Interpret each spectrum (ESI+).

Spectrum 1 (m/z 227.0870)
strong (>30%): 102.1284 138.0277 [C3H5N3NaO2+ loss of C2H7N3O] 167.0543 [C4H8N4NaO2+ loss of CH4N2O] 227.0868 [C5H12N6NaO3+ (precursor)]
medium (5-30%): 83.0224 84.9604 88.1128 95.0222 [C2H4N2NaO+ loss of C3H8N4O2] 103.1316 112.0487 127.0158 150.0665 155.0542 186.0590
Likely formula C5H12N6O3 ([M+Na]+, ion C5H12N6NaO3+). Confidence 0.94. Retention time: 100 s.
Ranked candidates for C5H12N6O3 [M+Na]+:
- Dimethylene triurea, NC(=O)NCNC(=O)NCNC(N)=O (0.41)
- other (0.59)

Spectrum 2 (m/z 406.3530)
strong (>30%): 300.2903 [C18H38NO2+ loss of C4H10O3] 406.3534 [C22H48NO5+ (precursor)]
medium (5-30%): 70.0660 [C4H8N+] 132.1024 [C6H14NO2+] 146.1179 [C7H16NO2+] 256.2636 [C16H34NO+ loss of C6H14O4] 301.2933 344.3163 [C20H42NO3+ loss of C2H6O2]
weak (<5%): 57.0707 [C4H9+] 84.0816 [C5H10N+] 86.0971 [C5H12N+] 88.0765 [C4H10NO+] 212.2379 [C14H30N+ loss of C8H18O5] 345.3198
Ion formula C22H48NO5+; adduct and structure open. Likely class: Organonitrogen compounds. Confidence 0.98. Retention time: 130 s.

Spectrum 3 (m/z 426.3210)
strong (>30%): 355.2636 [C24H35O2+ loss of H9NO3] 373.2744 [C24H37O3+ loss of 2 H2O + NH3]
medium (5-30%): 88.1128 159.1172 [C12H15+] 199.1487 [C15H19+] 213.1641 [C16H21+] 245.1537 337.2528 [C24H33O+ loss of H11NO4] 356.2670 374.2773 426.3221 [C24H44NO5+ (precursor)]
weak (<5%): 59.0613 107.0861 [C8H11+] 145.1016 [C11H13+]
Ion formula C24H44NO5+; adduct and structure open. Likely class: Steroids and steroid derivatives. Confidence 1.00. Retention time: 131 s.

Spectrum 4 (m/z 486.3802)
strong (>30%): 486.3805 [C27H52NO6+ (precursor)]
medium (5-30%): 57.0707 [C4H9+] 59.0613 71.0864 [C5H11+] 85.1020 [C6H13+] 88.1127 89.0604 121.0653 [C8H9O+] 133.0865 165.0915 [C10H13O2+] 291.2324 315.1808 [C16H27O6+ loss of C11H25N] 359.2080 441.3219 [C25H45O6+ loss of C2H7N]
Ion formula C27H52NO6+; adduct and structure open. Confidence 0.91. Retention time: 208 s.

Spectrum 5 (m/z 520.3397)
strong (>30%): 104.1076 [C5H14NO+] 184.0738 [C5H15NO4P+] 520.3401 [C26H51NO7P+ (precursor)]
medium (5-30%): 60.0817 [C3H10N+] 86.0972 [C5H12N+] 125.0002 [C2H6O4P+] 146.9822
weak (<5%): 502.3320 [C26H49NO6P+ loss of H2O]
Likely formula C26H50NO7P ([M+H]+, ion C26H51NO7P+). Likely class: Glycerophospholipids. Confidence 0.96. Retention time: 216 s.

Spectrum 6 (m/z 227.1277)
strong (>30%): 84.9605 121.0653 [C8H9O+ loss of C4H10O3]
medium (5-30%): 89.0605 [C4H9O2+ loss of C8H10O2] 90.9774 91.0549 [C7H7+ loss of C5H12O4] 93.0706 [C7H9+ loss of C5H10O4] 95.0500 [C6H7O+ loss of C6H12O3] 95.0861 [C7H11+ loss of C5H8O4] 102.1283 102.9709 143.9972 165.0918 [C10H13O2+ loss of C2H6O2] 184.1000 186.0589
Ion formula C12H19O4+; adduct and structure open. May be an in-source fragment. Confidence 0.98. Retention time: 219 s.

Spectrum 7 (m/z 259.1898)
strong (>30%): 57.0708 [C4H9+] 259.1909 [C14H27O4+ (precursor)]
medium (5-30%): 71.0499 [C4H7O+ loss of C10H20O3] 71.0864 [C5H11+ loss of C9H16O4] 83.0499 [C5H7O+ loss of C9H20O3] 91.9324 98.9761 101.0602 [C5H9O2+ loss of C9H18O2] 116.9863 141.1278 [C9H17O+ loss of C5H10O3] 198.1862
weak (<5%): 113.0599 [C6H9O2+ loss of C8H18O2] 199.1893 218.1567
Ion formula C14H27O4+; adduct and structure open. Confidence 1.00. Retention time: 233 s.

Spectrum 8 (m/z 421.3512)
strong (>30%): 89.0604 91.9306 133.0863 195.1232 [C8H19O5+] 239.1487 [C10H23O6+ loss of C13H26]
medium (5-30%): 57.0707 [C4H9+] 59.0611 71.0864 [C5H11+] 73.0290 [C3H5O2+] 85.1017 [C6H13+] 118.0818 177.1125 364.1752 377.3264 [C21H45O5+ loss of C2H4O]
Likely formula C23H48O6 ([M+H]+, ion C23H49O6+). Likely class: Organooxygen compounds. Confidence 0.93. Retention time: 267 s.
Ranked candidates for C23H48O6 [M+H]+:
- 2-[2-[2-[2-(2-tridecoxyethoxy)ethoxy]ethoxy]ethoxy]ethanol, CCCCCCCCCCCCCOCCOCCOCCOCCOCCO (0.16)
- CCCCCCCCCCCC(C)OCCOCCOCCOCCOCCO (in silico) (0.08)
- other (0.76)

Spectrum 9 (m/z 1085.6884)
strong (>30%): 104.1077 [C5H14NO+] 562.3284
medium (5-30%): 86.0970 [C5H12N+] 91.9327 184.0735 487.2804 503.2536 546.3517 563.3315 1085.6805
weak (<5%): 562.2465
Ion formula C52H108KN2O14P2+; adduct and structure open. This ion alone may not settle the call. Confidence 0.92. Retention time: 297 s.

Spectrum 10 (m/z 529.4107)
strong (>30%): 57.0708 [C4H9+] 59.0613 71.0864 [C5H11+] 85.1020 [C6H13+] 371.2798 [C21H39O5+ loss of C9H18O2] 399.3113 [C23H43O5+ loss of C7H14O2]
medium (5-30%): 83.0500 [C5H7O+] 88.1129 101.0603 [C5H9O2+] 111.0448 [C6H7O2+] 129.0547 [C6H9O3+] 141.1279 [C9H17O+] 372.2828 511.4020 [C30H55O6+ loss of H2O]
Likely formula C30H56O7 ([M+H]+, ion C30H57O7+). Likely class: Fatty Acyls. Confidence 0.98. Retention time: 394 s.

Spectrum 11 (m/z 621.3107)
strong (>30%): 57.0708 [C4H9+] 223.0522 279.1149 509.1862 [C25H35O7P2+ loss of C8H16] 565.2493 621.3118 [C33H51O7P2+ (precursor)]
medium (5-30%): 147.1171 [C11H15+] 159.0806 [C11H11O+] 215.1435 [C15H19O+] 241.0626 [C11H14O4P+] 271.2062 [C19H27O+] 335.1774 397.0616 453.1234 [C21H27O7P2+ loss of C12H24]
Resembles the [M+H]+ spectrum of Bis (2,4-di-tert-butylphenyl) pentaerythritol diphosphite (CC(C)(C)c1ccc(OP2OCC3(CO2)COP(Oc2ccc(C(C)(C)C)cc2C(C)(C)C)OC3)c(C(C)(C)C)c1, m/z 605.3155); the precursor differs by +O. So [M+H]+ of C33H50O7P2. The scaffold is a hypothesis. Retention time: 402 s.

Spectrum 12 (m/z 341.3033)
strong (>30%): 341.3057 [C21H41O3+ (precursor)]
medium (5-30%): 57.0345 [C3H5O+] 57.0708 [C4H9+] 67.0549 [C5H7+] 69.0705 [C5H9+] 71.0864 [C5H11+] 81.0707 [C6H9+] 83.0862 [C6H11+] 85.1020 [C6H13+] 95.0862 [C7H11+] 97.1019 [C7H13+] 109.1018 [C8H13+] 301.1416
weak (<5%): 111.1178 [C8H15+]
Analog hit: MG 14:0 | [M+H-H2O]+ | delta +56.0626 | +C4H8. That gives C21H41O3+. Probably C4H8 more (longer chain); the site is not known. Retention time: 753 s.

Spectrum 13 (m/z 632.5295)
strong (>30%): 67.0551 [C5H7+] 69.0708 [C5H9+] 79.0552 [C6H7+] 81.0707 [C6H9+] 93.0705 [C7H9+] 95.0863 [C7H11+] 107.0861 [C8H11+] 109.1018 [C8H13+] 121.1016 [C9H13+] 335.2583 [C21H35O3+] 337.2744 [C21H37O3+] 597.4894 [C39H65O4+ loss of H2O + NH3]
medium (5-30%): 598.4883 [C38H64NO4+ loss of CH6O] 615.4987 [C39H67O5+ loss of NH3]
Ion formula C39H70NO5+; adduct and structure open. Likely class: Glycerolipids. Confidence 1.00. Retention time: 762 s.

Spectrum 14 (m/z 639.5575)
strong (>30%): 85.1020 [C6H13+] 95.0863 [C7H11+] 341.3056 [C21H41O3+] 355.2847 [C21H39O4+] 621.5466 [C39H73O5+ loss of H2O]
medium (5-30%): 57.0709 [C4H9+] 69.0709 [C5H9+] 71.0863 [C5H11+] 81.0708 [C6H9+] 83.0863 [C6H11+] 97.1021 [C7H13+] 109.1015 [C8H13+] 113.0965 [C7H13O+] 622.5515
Ion formula C39H75O6+; adduct and structure open. Confidence 0.94. Retention time: 775 s.

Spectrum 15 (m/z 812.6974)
strong (>30%): 184.0738 264.2690 [C18H34N+]
medium (5-30%): 82.0659 [C5H8N+] 86.0972 252.2689 [C17H34N+] 265.2726 282.2795 [C18H36NO+] 614.6229 [C42H80NO+ loss of C6H14O7] 632.6349 [C42H82NO2+ loss of C6H12O6] 794.6888 [C48H92NO7+ loss of H2O]
weak (<5%): 795.6955
Level 3: HexCer 18:1;O2/24:0 | C48H93NO8 | [M+H]+. Double-bond positions are not determined. Retention time: 871 s.

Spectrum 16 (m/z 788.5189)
strong (>30%): 184.0738 [C5H15NO4P+]
medium (5-30%): 81.0707 [C6H9+] 86.0972 [C5H12N+] 95.0862 [C7H11+] 125.0003 [C2H6O4P+] 159.1171 [C12H15+] 185.0774 367.3366 [C27H43+] 368.3389 385.3467 [C27H45O+] 403.3135
weak (<5%): 69.0708 [C5H9+] 109.1019 [C8H13+] 386.3511
Precursor ion composition C45H75NO8P+; no structure assigned. Retention time: 907 s.

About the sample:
Source: Homo sapiens
Mass spectrometer: Q-Exactive
Preparation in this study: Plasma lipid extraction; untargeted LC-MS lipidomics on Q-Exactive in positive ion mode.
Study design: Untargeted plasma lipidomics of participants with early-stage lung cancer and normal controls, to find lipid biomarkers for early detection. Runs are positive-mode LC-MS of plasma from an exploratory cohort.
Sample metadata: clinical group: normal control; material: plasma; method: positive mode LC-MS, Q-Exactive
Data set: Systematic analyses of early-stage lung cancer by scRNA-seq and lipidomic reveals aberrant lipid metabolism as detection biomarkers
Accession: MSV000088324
